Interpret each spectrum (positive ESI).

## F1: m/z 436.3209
436.3206|53 [precursor] 354.2424|2 256.1689|3 190.0861|10 [C11H12NO2+] 164.0715|3 163.1485|4 [C12H19+] 161.1323|3 151.0584|8 150.0551|100 [C8H8NO2+] 149.1320|5 [C11H17+] 148.0757|2 135.1176|4 134.0600|16 [C8H8NO+] 123.1172|3 121.1019|6 [C9H13+] 109.1015|6 [C8H13+] 107.0861|6 [C8H11+] 106.0652|3 95.0859|11 [C7H11+] 93.0701|4 85.0641|3 81.0704|6 [C6H9+]
Call: The ion is C29H42NO2+. Another ion of the same compound would help confirm this. Retention 13.6 min.

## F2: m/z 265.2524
265.2523|38 [precursor] 248.2453|9 247.2420|43 [C18H31+ (H2O lost)] 191.1793|18 [C14H23+ (C4H10O lost)] 177.1640|13 [C13H21+ (C5H12O lost)] 163.1477|14 [C12H19+ (C6H14O lost)] 151.1479|11 [C11H19+ (C7H14O lost)] 149.1325|15 [C11H17+ (C7H16O lost)] 138.1356|8 137.1326|82 [C10H17+ (C8H16O lost)] 135.1166|19 [C10H15+ (C8H18O lost)] 123.1168|32 [C9H15+ (C9H18O lost)] 121.1008|15 [C9H13+ (C9H20O lost)] 109.1009|49 [C8H13+ (C10H20O lost)] 107.0853|22 [C8H11+ (C10H22O lost)] 97.1014|13 [C7H13+ (C11H20O lost)] 96.0889|9 95.0855|100 [C7H11+ (C11H22O lost)] 93.0697|19 [C7H9+ (C11H24O lost)] 83.0857|12 [C6H11+ (C12H22O lost)] 81.0699|55 [C6H9+ (C12H24O lost)] 79.0544|8 [C6H7+ (C12H26O lost)]
Call: The ion is C18H33O+. Retention 14.7 min.

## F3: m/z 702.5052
702.5073|38 [precursor] 563.4973|11 562.4911|40 561.4879|100 [C36H65O4+ (C2H8NO4P lost)] 294.2799|12 [C19H36NO+] 280.2652|7 [C18H34NO+] 237.2218|16 [C16H29O+] 233.2252|6 [C17H29+] 149.1325|11 [C11H17+] 137.1317|8 [C10H17+] 135.1173|19 [C10H15+] 123.1171|13 [C9H15+] 121.1008|21 [C9H13+] 109.1011|19 [C8H13+] 107.0858|9 [C8H11+] 97.1009|23 [C7H13+] 95.0855|39 [C7H11+] 93.0705|8 [C7H9+] 83.0857|21 [C6H11+] 81.0697|24 [C6H9+] 69.0702|10 [C5H9+] 67.0549|7 [C5H7+]
Call: Fragments are those of a phosphatidylethanolamine. Mass fits PE 33:2, C38H72NO8P, as [M+H]+. Only the total of carbons and double bonds is known. Retention 22.7 min.

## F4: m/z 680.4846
680.4886|100 [precursor] 540.4723|30 539.4680|74 [C33H63O5+ (C2H8NO4P lost)] 329.2696|8 [C19H37O4+] 285.2432|21 [C17H33O3+] 254.2484|6 [C16H32NO+] 229.2155|7 [C14H29O2+] 211.2063|27 [C14H27O+] 155.0100|6 [C3H8O5P+] 129.1018|5 123.1166|8 [C9H15+] 116.0713|5 [C5H10NO2+] 115.0859|10 111.1161|7 [C8H15+] 109.1007|10 [C8H13+] 97.1010|9 [C7H13+] 95.0856|18 [C7H11+] 85.1013|13 [C6H13+] 84.0808|5 [C5H10N+] 83.0858|10 [C6H11+] 81.0699|7 [C6H9+] 71.0850|10 [C5H11+]
Call: The ion is C35H71NO9P+. Retention 19.6 min.

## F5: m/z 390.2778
390.2785|67 [precursor] 322.2169|9 [C22H28NO+ (C5H8 lost)] 266.1548|6 [C18H20NO+ (C9H16 lost)] 254.1529|12 [C17H20NO+ (C10H16 lost)] 198.0911|25 [C13H12NO+ (C14H24 lost)] 196.1109|8 [C14H14N+ (C13H22O lost)] 182.0955|7 [C13H12N+] 171.0621|13 170.0958|7 [C12H12N+] 170.0594|100 [C11H8NO+] 156.0802|26 [C11H10N+] 149.1321|7 [C11H17+] 144.0808|7 [C10H10N+] 130.0647|41 [C9H8N+] 123.1161|7 [C9H15+] 121.1005|7 [C9H13+] 109.1014|10 [C8H13+] 107.0856|8 [C8H11+] 95.0854|22 [C7H11+] 93.0694|8 [C7H9+] 81.0696|37 [C6H9+] 79.0538|7 [C6H7+]
Call: Likely formula C27H35NO ([M+H]+, ion C27H36NO+). Likely class: Prenol lipids. Retention 16.1 min.

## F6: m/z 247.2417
247.2419|100 [precursor] 205.1937|6 [C15H25+ (C3H6 lost)] 191.1795|23 [C14H23+ (C4H8 lost)] 177.1649|16 [C13H21+ (C5H10 lost)] 165.1652|6 [C12H21+ (C6H10 lost)] 163.1481|25 [C12H19+ (C6H12 lost)] 151.1476|8 [C11H19+ (C7H12 lost)] 149.1323|30 [C11H17+ (C7H14 lost)] 137.1325|17 [C10H17+ (C8H14 lost)] 135.1160|18 [C10H15+ (C8H16 lost)] 123.1170|24 [C9H15+ (C9H16 lost)] 121.1010|29 [C9H13+ (C9H18 lost)] 109.1012|36 [C8H13+ (C10H18 lost)] 107.0859|43 [C8H11+ (C10H20 lost)] 97.1011|7 [C7H13+ (C11H18 lost)] 95.0856|44 [C7H11+ (C11H20 lost)] 93.0700|30 [C7H9+ (C11H22 lost)] 91.0548|8 [C7H7+ (C11H24 lost)] 83.0857|5 [C6H11+ (C12H20 lost)] 81.0697|26 [C6H9+ (C12H22 lost)] 79.0546|13 [C6H7+ (C12H24 lost)] 69.0702|7 [C5H9+ (C13H22 lost)]
Call: The ion is C18H31+. Retention 14.7 min.
Ranked candidates: octadeca-7,9,12-trien-6-ol, CCCCCC=CCC=CC=CC(O)CCCCC as [M+H-H2O]+ (0.13) | octadeca-9,12,15-trien-8-ol, CCC=CCC=CCC=CC(O)CCCCCCC as [M+H-H2O]+ (0.05) | octadeca-3,6,9,12-tetraene, CCC=CCC=CCC=CCC=CCCCCC as [M+H]+ (0.03) | other (0.79)

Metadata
Species: Burkholderia
Instrument: impact
Preparation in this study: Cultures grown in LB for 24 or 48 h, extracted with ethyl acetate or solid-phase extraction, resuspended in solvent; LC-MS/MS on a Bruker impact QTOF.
Extract: ethyl acetate
Medium: LB
Time: 24 h
Strain: Burkholderia thailandensis E264
Title: Burkholderia trimethoprim LB
Accession: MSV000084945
